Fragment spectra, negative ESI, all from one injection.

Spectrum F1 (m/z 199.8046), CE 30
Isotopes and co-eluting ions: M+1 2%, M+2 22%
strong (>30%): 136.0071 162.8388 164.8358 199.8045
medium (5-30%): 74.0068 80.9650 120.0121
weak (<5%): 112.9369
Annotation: No annotation. Retention time: 51 s.

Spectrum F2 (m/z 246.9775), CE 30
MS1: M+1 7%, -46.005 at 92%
strong (>30%): 167.0207 [C5H3N4O3- (SO3 lost)]
weak (<5%): 128.0354 185.0557
Annotation: Ion formula C5H3N4O6S-; adduct and structure open. Retention time: 44 s.

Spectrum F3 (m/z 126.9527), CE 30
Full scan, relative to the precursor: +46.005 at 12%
strong (>30%): 80.9651 [HO3S- (CH2S lost)] 126.9527 [precursor]
medium (5-30%): 79.9573
weak (<5%): 41.9984 63.9623 83.0504
Annotation: CH3O3S2-; most likely CH4O3S2 as [M-H]-. No structure assigned. Retention time: 55 s.
Chance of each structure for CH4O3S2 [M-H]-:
- sulfanylmethanesulfonic acid, O=S(=O)(O)CS 0.38
- sulfosulfanylmethane, CSS(=O)(=O)O 0.37
- other 0.25

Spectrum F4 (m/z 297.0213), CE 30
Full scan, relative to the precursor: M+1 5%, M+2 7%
strong (>30%): 112.9371 [HO3S2- (C8H12N2O3 lost)] 171.0594 [C7H11N2OS- (CH2O5S lost)] 217.0648 [C8H13N2O3S- (SO3 lost)] 297.0218 [precursor]
medium (5-30%): 80.9650 [HO3S-] 96.9599 [HO4S-] 114.0558 [C5H8NO2- (C3H5NO4S2 lost)] 139.0873 [C7H11N2O- (CH2O5S2 lost)] 183.0771 [C8H11N2O3- (H2O3S2 lost)] 215.0493 [C8H11N2O3S- (H2O3S lost)] 215.9968 [C7H6NO5S- (CH7NOS lost)] 233.0595 [C8H13N2O4S- (O2S lost)]
weak (<5%): 124.0068 180.0665 252.1712 253.0296
Annotation: C8H13N2O6S2-; most likely C8H14N2O6S2 as [M-H]-. No structure assigned. Class: Carboxylic acids and derivatives. Retention time: 60 s.
Chance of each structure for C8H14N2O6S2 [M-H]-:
- NC(CSS(=O)(=O)O)C(=O)N1CCCC1C(=O)O (in silico) 0.22
- other 0.78

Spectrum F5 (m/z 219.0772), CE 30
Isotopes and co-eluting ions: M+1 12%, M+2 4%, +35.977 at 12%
strong (>30%): 86.0247 [C3H4NO2- (C8H7NO lost)] 132.0452 [C8H6NO- (C3H5NO2 lost)] 157.0768 [C10H9N2- (CH2O3 lost)] 219.0771 [precursor]
medium (5-30%): 74.0247 [C2H4NO2- (C9H7NO lost)] 89.0247 [C3H5O3- (C8H6N2 lost)] 144.0453 [C9H6NO- (C2H5NO2 lost)] 158.0613 [C10H8NO- (CH3NO2 lost)] 190.9868 201.0671 [C11H9N2O2- (H2O lost)]
weak (<5%): 72.0090 80.9650 131.0370 146.0486 172.9762 173.0716 175.0874 [C10H11N2O- (CO2 lost)] 202.0502
Annotation: Ion formula C11H11N2O3-; adduct and structure open. Class: Indoles and derivatives. Retention time: 62 s.

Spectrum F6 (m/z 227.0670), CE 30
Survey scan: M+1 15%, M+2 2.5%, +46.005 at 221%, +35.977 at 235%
strong (>30%): 184.0612 [C8H10NO4- (HNCO lost)]
medium (5-30%): 94.0297 [C5H4NO- (C4H7NO4 lost)] 96.9599 136.0402 [C7H6NO2- (C2H5NO3 lost)] 180.9121 227.0668 [precursor]
weak (<5%): 80.9651 111.0196 [C4H3N2O2- (C5H8O3 lost)] 137.0358 [C6H5N2O2- (C3H6O3 lost)] 147.0659 181.0711
Annotation: Formula C9H12N2O5, ion [M-H]-. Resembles deoxyuridine (O=c1nc(O)ccn1C1CC(O)C(CO)O1) but not peak for peak; possibly an isomer. Retention time: 61 s.

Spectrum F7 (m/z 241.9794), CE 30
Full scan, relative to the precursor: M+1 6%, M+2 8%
strong (>30%): 116.0173 [C4H6NOS- (CH2O5S lost)] 162.0227 [C5H8NO3S- (SO3 lost)] 178.0176 [C5H8NO4S- (O2S lost)] 241.9795 [precursor]
medium (5-30%): 80.9651 [HO3S- (C5H7NO3S lost)] 84.0454 [C4H6NO- (CH2O5S2 lost)] 112.9371 [HO3S2- (C5H7NO3 lost)]
weak (<5%): 128.0349 155.9791 160.0072 160.0435
Annotation: Ion formula C5H8NO6S2-; adduct and structure open. Retention time: 58 s.

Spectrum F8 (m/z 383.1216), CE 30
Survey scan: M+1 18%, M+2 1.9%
strong (>30%): 180.0661 [C9H10NO3-] 202.0481 [C9H9NNaO3- (C9H11NO3 lost)]
medium (5-30%): 383.1212 [precursor]
weak (<5%): 220.0585
Annotation: Ion formula C18H20N2NaO6-; adduct and structure open. This ion alone may not settle the call. Retention time: 59 s.

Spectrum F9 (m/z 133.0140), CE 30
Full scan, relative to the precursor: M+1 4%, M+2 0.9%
strong (>30%): 115.0034 [C4H3O4- (H2O lost)] 133.0140 [precursor]
medium (5-30%): 71.0138 [C3H3O2- (CH2O3 lost)] 72.9931 [C2HO3- (C2H4O2 lost)] 89.0243 [C3H5O3- (CO2 lost)]
weak (<5%): 43.0189 [C2H3O- (C2H2O4 lost)] 87.0087 [C3H3O3- (CH2O2 lost)]
Annotation: Putatively Malic acid (C4H6O5, [M-H]-): O=C(O)CC(O)C(=O)O. Retention time: 42 s.

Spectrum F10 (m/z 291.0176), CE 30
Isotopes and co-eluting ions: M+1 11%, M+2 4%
strong (>30%): 229.0169 [C9H9O5S- (CH2O3 lost)]
medium (5-30%): 120.9599 [C2HO4S- (C8H10O4 lost)] 138.9704 [C2H3O5S- (C8H8O3 lost)]
weak (<5%): 94.9807 213.9936 247.0275 291.0175 [precursor]
Annotation: C10H11O8S-; most likely C10H12O8S as [M-H]-. No structure assigned. Retention time: 57 s.
Chance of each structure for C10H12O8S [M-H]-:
- COc1cc(C(O)C(C(=O)O)S(=O)(=O)O)ccc1O (in silico) 0.20
- other 0.80

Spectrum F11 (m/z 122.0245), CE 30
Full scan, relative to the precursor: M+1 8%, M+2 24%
strong (>30%): 122.0243 [precursor]
medium (5-30%): 78.0347 [C5H4N- (CO2 lost)] 94.0296 [C5H4NO- (CO lost)]
weak (<5%): 95.0134 [C5H3O2- (HCN lost)]
Annotation: C6H4NO2-; most likely C6H5NO2 as [M-H]-. No structure assigned. Retention time: 58 s.
Chance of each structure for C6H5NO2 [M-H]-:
- nicotinic acid, O=C(O)c1cccnc1 0.36
- Isonicotinic acid, O=C(O)c1ccncc1 0.06
- 3,4-didehydro-1,2-dihydropyridine-6-carboxylic acid, O=C(O)C1=CC#CCN1 0.04
- other 0.54

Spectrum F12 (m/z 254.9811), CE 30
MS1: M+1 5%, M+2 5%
strong (>30%): 175.0245 [C6H7O6- (SO3 lost)]
medium (5-30%): 219.8450 254.9805 [precursor]
weak (<5%): 96.9603 99.0083 [C4H3O3- (C2H4O6S lost)] 115.0037 [C4H3O4- (C2H4O5S lost)] 124.0077 173.0093 175.0531 186.8555
Annotation: C6H7O9S-; most likely C6H8O9S as [M-H]-. No structure assigned. Retention time: 54 s.
Chance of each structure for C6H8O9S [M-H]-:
- ascorbic acid 2-sulfate, O=C1OC(C(O)CO)C(O)=C1OS(=O)(=O)O 0.26
- Ascorbic acid 3-sulfate, O=C1OC(C(O)CO)C(OS(=O)(=O)O)=C1O 0.08
- other 0.66

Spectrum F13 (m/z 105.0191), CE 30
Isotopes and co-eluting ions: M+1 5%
strong (>30%): 105.0191 [precursor]
medium (5-30%): 44.9981 [CHO2- (C2H4O2 lost)] 59.0137 [C2H3O2- (CH2O2 lost)] 75.0086 [C2H3O3- (CH2O lost)]
weak (<5%): 56.9982 [C2HO2- (CH4O2 lost)] 72.9929 [C2HO3- (CH4O lost)]
Annotation: Ion formula C3H5O4-; adduct and structure open. Retention time: 40 s.

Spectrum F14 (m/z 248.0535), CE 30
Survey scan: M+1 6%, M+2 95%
strong (>30%): 180.0663 [C9H10NO3- (CHNaO2 lost)]
medium (5-30%): 202.0481 [C9H9NNaO3- (CH2O2 lost)]
weak (<5%): 80.9653 163.0389 [C9H7O3- (CH4NNaO2 lost)] 248.0546 [precursor]
Annotation: Ion formula C10H11NNaO5-; adduct and structure open. Class: Carboxylic acids and derivatives. This ion alone may not settle the call. Retention time: 59 s.

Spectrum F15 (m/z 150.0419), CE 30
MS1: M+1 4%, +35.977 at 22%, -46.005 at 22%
strong (>30%): 133.0154 150.0418 [precursor]
medium (5-30%): 107.0360 [C4H3N4- (HNCO lost)] 108.0202 [C4H2N3O- (CH2N2 lost)]
weak (<5%): 48.9918 79.9574 80.9652 126.0308
Annotation: Ion formula C5H4N5O-; adduct and structure open. Retention time: 56 s.

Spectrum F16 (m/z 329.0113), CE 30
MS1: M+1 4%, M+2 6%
strong (>30%): 112.9371 [HO3S2-] 124.0072 [C2H6NO3S-] 128.0352 [C5H6NO3-] 171.0774 [C7H11N2O3- (CH2O5S2 lost)] 181.9658 249.0547 [C8H13N2O5S- (SO3 lost)] 329.0135 [precursor]
medium (5-30%): 120.0124 [C3H6NO2S-] 125.0714 [C6H9N2O-] 152.9959 169.0616 [C7H9N2O3- (CH4O5S2 lost)] 185.0385 [C7H9N2O2S- (CH4O6S lost)] 199.9688 [C3H6NO5S2- (C5H7NO3 lost)] 203.0492 [C7H11N2O3S- (CH2O5S lost)] 215.0669 [C8H11N2O5- (H2O3S2 lost)] 229.0287 [C8H9N2O4S- (H4O4S lost)] 231.0437 [C8H11N2O4S- (H2O4S lost)]
weak (<5%): 249.0875
Annotation: C8H13N2O8S2-; most likely C8H14N2O8S2 as [M-H]-. No structure assigned. Class: Carboxylic acids and derivatives. Retention time: 49 s.
Chance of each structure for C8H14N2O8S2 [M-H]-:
- NC(CCC(=O)NC(CSS(=O)(=O)O)C(=O)O)C(=O)O (in silico) 0.22
- NC(CSS(=O)(=O)O)C(=O)NC(CCC(=O)O)C(=O)O 0.03
- other 0.75

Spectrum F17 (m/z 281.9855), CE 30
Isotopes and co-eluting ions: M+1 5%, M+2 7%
strong (>30%): 156.0234 [C5H6N3OS- (CH2O5S lost)]
medium (5-30%): 112.9370 [HO3S2- (C6H7N3O3 lost)] 122.0358 [C5H4N3O- (CH4O5S2 lost)] 168.0413 [C6H6N3O3- (H2O3S2 lost)] 200.0131 [C6H6N3O3S- (H2O3S lost)] 202.0287 [C6H8N3O3S- (SO3 lost)]
weak (<5%): 79.9575 80.9653 96.9599 113.0181 [C4H5N2S- (C2H3NO6S lost)] 126.9973 [C4H3N2OS- (C2H5NO5S lost)] 142.0623 158.0395 159.0229 [C5H7N2O2S- (CHNO4S lost)]
Annotation: Best ion formula, uncertain: C6H8N3O6S2-. Retention time: 56 s.

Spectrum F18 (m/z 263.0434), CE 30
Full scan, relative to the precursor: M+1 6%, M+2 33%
strong (>30%): 61.9883 94.9250 110.9756 [C4ClN2- (C5H12O5 lost)] 111.0197 [C4H3N2O2- (C5H9ClO3 lost)] 124.0076 [C7H5Cl-•]
medium (5-30%): 61.0595 80.9648 146.8660 147.0671 173.0561 [C6H9N2O4- (C3H3ClO lost)] 203.1630 206.0491 227.0668 [C9H11N2O5- (HCl lost)] 227.7750
Annotation: Ion formula C9H12ClN2O5-; adduct and structure open. Class: Pyrimidine nucleosides. Retention time: 44 s.

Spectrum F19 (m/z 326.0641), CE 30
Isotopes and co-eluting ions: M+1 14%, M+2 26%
strong (>30%): 290.0877 [C11H16NO8- (HCl lost)]
medium (5-30%): 87.0087 [C3H3O3-]
weak (<5%): 80.9651 146.0458 279.9921
Annotation: C11H17ClNO8-; most likely C11H17NO8 as [M+Cl]-. No structure assigned. Retention time: 53 s.
Chance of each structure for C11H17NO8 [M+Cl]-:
- 5-N-Acetyl-2-deoxy-2,3-didehydro-neuraminic acid, CC(=O)NC1C(O)C=C(C(=O)O)OC1C(O)C(O)CO 0.47
- N-acetyl-2,7-anhydro-alpha-neuraminic acid, CC(=O)NC1C(O)CC2(C(=O)O)OC(C(O)CO)C1O2 0.13
- CC(=O)NC1C2CC(O)(C(=O)O)OC1C(O)C(CO)O2 0.07
- CC(=O)NC1C(O)CC2(O)OC1C(C(O)CO)OC2=O 0.04
- other 0.29

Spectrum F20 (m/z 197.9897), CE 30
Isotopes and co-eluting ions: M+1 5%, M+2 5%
strong (>30%): 80.9650 [HO3S- (C4H7NOS lost)] 134.0279 [C4H8NO2S- (O2S lost)] 197.9895 [precursor]
medium (5-30%): 116.0174 [C4H6NOS- (H2O3S lost)] 118.0330 [C4H8NOS- (SO3 lost)] 154.0508
weak (<5%): 48.9753 [HOS- (C4H7NO3S lost)] 58.0297 [C2H4NO- (C2H4O3S2 lost)] 74.0069 79.9572 84.0455 [C4H6NO- (H2O3S2 lost)] 152.0353 155.9790 [C2H6NO3S2- (C2H2O lost)]
Annotation: C4H8NO4S2-; most likely C4H9NO4S2 as [M-H]-. No structure assigned. Class: Carboxylic acids and derivatives. Retention time: 57 s.
Chance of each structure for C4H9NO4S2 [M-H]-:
- 1-oxo-1-(2-sulfosulfanylethylamino)ethane, CC(=O)NCCSS(=O)(=O)O (in silico) 0.20
- other 0.80

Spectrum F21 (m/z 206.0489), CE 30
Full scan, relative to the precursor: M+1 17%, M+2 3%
strong (>30%): 62.9909 [CH3OS- (C6H9NO3 lost)] 98.0610 [C5H8NO- (C2H4O3S lost)] 115.0273 142.0507 [C6H8NO3- (CH4OS lost)] 164.0384 [C5H10NO3S- (C2H2O lost)] 191.0255 206.0492 [precursor]
medium (5-30%): 80.9651 [HO3S- (C7H11NO lost)] 84.0452 [C4H6NO- (C3H6O3S lost)] 98.0247 [C4H4NO2- (C3H8O2S lost)] 162.0583 [C6H12NO2S- (CO2 lost)]
weak (<5%): 72.0088 [C2H2NO2- (C5H10O2S lost)] 77.0067 86.0248 100.0403 112.0404 143.0587
Annotation: Ion formula C7H12NO4S-; adduct and structure open. Class: Carboxylic acids and derivatives. Retention time: 57 s.

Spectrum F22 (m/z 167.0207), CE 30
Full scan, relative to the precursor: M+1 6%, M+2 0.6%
strong (>30%): 167.0206 [precursor]
medium (5-30%): 124.0150 [C4H2N3O2- (HNCO lost)]
weak (<5%): 41.9985 [CNO- (C4H3N3O2 lost)] 69.0094 96.0202 [C3H2N3O- (C2HNO2 lost)] 97.0043
Annotation: Ion formula C5H3N4O3-; adduct and structure open. Class: Imidazopyrimidines. Retention time: 56 s.

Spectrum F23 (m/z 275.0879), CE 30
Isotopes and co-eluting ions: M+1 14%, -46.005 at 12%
strong (>30%): 128.0351 [C5H6NO3- (C5H9NO4 lost)] 146.0456 [C5H8NO4- (C5H7NO3 lost)]
medium (5-30%): 102.0558 [C4H8NO2- (C6H7NO5 lost)] 195.0768 [C9H11N2O3- (CH4O4 lost)] 213.0872 [C9H13N2O4- (CH2O3 lost)] 239.0668 [C10H11N2O5- (2 H2O lost)] 257.0739 275.0874 [precursor]
weak (<5%): 124.0069 127.0510 [C5H7N2O2- (C5H8O5 lost)] 169.0984 173.0930
Annotation: Ion formula C10H15N2O7-; adduct and structure open. Class: Carboxylic acids and derivatives. Retention time: 41 s.

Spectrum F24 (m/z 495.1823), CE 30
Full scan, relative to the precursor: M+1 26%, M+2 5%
strong (>30%): 119.0347 [C4H7O4-]
medium (5-30%): 59.0137 [C2H3O2-] 89.0242 [C3H5O3-] 100.0401 [C4H6NO2-] 101.0242 [C4H5O3-] 142.0505 [C6H8NO3-] 154.0506 [C7H8NO3-] 220.0827 [C8H14NO6-]
weak (<5%): 160.0608 184.0614
Annotation: Ion formula C19H31N2O13-; adduct and structure open. Class: Organooxygen compounds. Retention time: 60 s.

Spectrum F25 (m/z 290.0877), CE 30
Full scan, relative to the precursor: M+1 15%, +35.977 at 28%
strong (>30%): 87.0086 [C3H3O3-] 290.0874 [precursor]
medium (5-30%): 59.0137 [C2H3O2-] 97.0296 [C5H5O2- (C6H11NO6 lost)] 127.0398 [C6H7O3- (C5H9NO5 lost)] 138.0560 [C7H8NO2- (C4H8O6 lost)] 142.0507 [C6H8NO3- (C5H8O5 lost)] 150.0555 [C8H8NO2- (C3H8O6 lost)] 160.8418 164.0710 [C9H10NO2- (C2H6O6 lost)] 209.9081
weak (<5%): 58.0296 61.9884 83.0137 [C4H3O2-] 162.8387 174.0402 194.0462 221.9505
Annotation: C11H16NO8-; most likely C11H17NO8 as [M-H]-. No structure assigned. Retention time: 52 s.
Chance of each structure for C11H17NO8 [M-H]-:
- 5-N-Acetyl-2-deoxy-2,3-didehydro-neuraminic acid, CC(=O)NC1C(O)C=C(C(=O)O)OC1C(O)C(O)CO 0.45
- CC(=O)NC1C2CC(O)(OC1C(O)C(O)CO)C(=O)O2 0.18
- C=C(OC1C(O)C(CO)OC(O)C1NC(C)=O)C(=O)O 0.06
- CC(=O)NC(C1C=C(O)C(=O)O1)C(O)C(O)C(O)CO 0.03
- CC(=O)NC1C(O)CC2(O)OC1C(C(O)CO)OC2=O 0.03
- other 0.25

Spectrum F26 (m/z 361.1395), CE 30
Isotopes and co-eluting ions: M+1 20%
strong (>30%): 180.0661 [C9H10NO3- (C9H11NO3 lost)]
weak (<5%): 163.0396 [C9H7O3- (C9H14N2O3 lost)] 315.9805
Annotation: Ion formula C18H21N2O6-; adduct and structure open. Class: Carboxylic acids and derivatives. Retention time: 59 s.

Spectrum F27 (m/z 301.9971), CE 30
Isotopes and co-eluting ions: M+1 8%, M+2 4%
strong (>30%): 239.9967 [C9H6NO5S- (CH2O3 lost)] 301.9969 [precursor]
medium (5-30%): 241.9761 266.0891 283.9863 [C10H6NO7S- (H2O lost)]
weak (<5%): 128.0350 150.0420 151.0260 176.0351 256.0136 258.0077 [C9H8NO6S- (CO2 lost)]
Annotation: Ion formula C10H8NO8S-; adduct and structure open. Retention time: 58 s.

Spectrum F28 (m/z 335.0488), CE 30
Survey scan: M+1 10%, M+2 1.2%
strong (>30%): 167.0205 [C5H3N4O3- (C5H4N4O3 lost)]
Annotation: Ion formula C10H7N8O6-; adduct and structure open. This ion alone may not settle the call. Retention time: 57 s.

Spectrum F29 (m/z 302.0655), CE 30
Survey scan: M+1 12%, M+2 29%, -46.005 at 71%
strong (>30%): 266.0889 [C10H12N5O4- (HCl lost)]
medium (5-30%): 133.0140 150.0419 [C5H4N5O- (C5H9ClO3 lost)] 225.0878
weak (<5%): 80.9169 92.9279 124.0071 128.0353 167.0208
Annotation: Ion formula C10H13ClN5O4-; adduct and structure open. Class: Purine nucleosides. Retention time: 42 s.

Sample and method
Source: Mus musculus
Acquired on: Thermo Orbitrap Exploris 120
Study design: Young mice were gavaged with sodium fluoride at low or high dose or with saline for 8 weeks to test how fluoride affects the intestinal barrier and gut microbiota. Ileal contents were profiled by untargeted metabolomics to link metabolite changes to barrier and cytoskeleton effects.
Sample: strain: C57BL/6J; extract: 80% methanol-water; treatment: sodium fluoride (gavage); dose: 12 mg/kg; material: ileal contents; time: 8 weeks
Title: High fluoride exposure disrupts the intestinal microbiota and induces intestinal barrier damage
